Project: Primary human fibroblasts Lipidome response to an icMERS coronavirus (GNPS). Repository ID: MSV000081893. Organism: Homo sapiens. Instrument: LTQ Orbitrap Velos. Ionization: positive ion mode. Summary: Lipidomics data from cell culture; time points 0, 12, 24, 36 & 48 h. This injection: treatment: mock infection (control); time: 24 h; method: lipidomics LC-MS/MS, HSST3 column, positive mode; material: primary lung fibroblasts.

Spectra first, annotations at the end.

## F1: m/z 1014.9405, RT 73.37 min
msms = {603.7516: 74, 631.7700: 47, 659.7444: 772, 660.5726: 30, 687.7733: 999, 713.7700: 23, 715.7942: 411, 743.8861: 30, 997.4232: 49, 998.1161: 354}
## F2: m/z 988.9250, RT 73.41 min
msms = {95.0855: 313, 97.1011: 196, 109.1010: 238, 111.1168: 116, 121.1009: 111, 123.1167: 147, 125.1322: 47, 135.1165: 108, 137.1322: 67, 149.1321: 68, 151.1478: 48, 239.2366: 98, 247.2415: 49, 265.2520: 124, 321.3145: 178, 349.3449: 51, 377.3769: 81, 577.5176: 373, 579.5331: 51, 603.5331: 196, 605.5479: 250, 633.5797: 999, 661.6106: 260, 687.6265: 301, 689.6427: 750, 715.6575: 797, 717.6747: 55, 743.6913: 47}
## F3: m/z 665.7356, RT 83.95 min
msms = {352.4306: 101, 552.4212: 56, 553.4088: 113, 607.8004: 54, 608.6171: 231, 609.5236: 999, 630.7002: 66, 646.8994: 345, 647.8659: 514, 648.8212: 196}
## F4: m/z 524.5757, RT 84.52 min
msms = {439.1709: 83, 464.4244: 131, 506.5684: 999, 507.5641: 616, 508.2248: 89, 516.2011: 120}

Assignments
F1 (1014.9405): Ion formula C65H124NO6+; adduct and structure open. Likely class: Glycerolipids.
Peaks:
m/z 659.7444 C47H95+
m/z 687.7733 C49H99+
F2 (988.9250): Lipid: TG 60:2 (C63H118O6, [M+NH4]+).
Peaks:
m/z 95.0855 C7H11+
m/z 97.1011 C7H13+
m/z 109.1010 C8H13+
m/z 111.1168 C8H15+
m/z 121.1009 C9H13+
m/z 123.1167 C9H15+
m/z 125.1322 C9H17+
m/z 135.1165 C10H15+
m/z 137.1322 C10H17+
m/z 149.1321 C11H17+
m/z 151.1478 C11H19+
m/z 239.2366 C16H31O+
m/z 247.2415 C18H31+
m/z 265.2520 C18H33O+
m/z 321.3145 C22H41O+
m/z 349.3449 C24H45O+
m/z 377.3769 C26H49O+
m/z 577.5176 C37H69O4+
m/z 579.5331 C37H71O4+
m/z 603.5331 C39H71O4+
m/z 605.5479 C39H73O4+
m/z 633.5797 C41H77O4+
m/z 661.6106 C43H81O4+
m/z 687.6265 C45H83O4+
m/z 689.6427 C45H85O4+
m/z 715.6575 C47H87O4+
m/z 717.6747 C47H89O4+
m/z 743.6913 C49H91O4+
F3 (665.7356): No confident match or formula.
F4 (524.5757): Ion formula C35H74NO+; adduct and structure open.
Chance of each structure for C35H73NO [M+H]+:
13% 18-(heptadecylamino)octadecan-7-ol, CCCCCCCCCCCCCCCCCNCCCCCCCCCCCC(O)CCCCCC
3% N-heptadecyl-N-octadecylhydroxylamine, CCCCCCCCCCCCCCCCCCN(O)CCCCCCCCCCCCCCCCC
84% not listed
Peaks:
m/z 506.5684 C35H72N+ loss of H2O
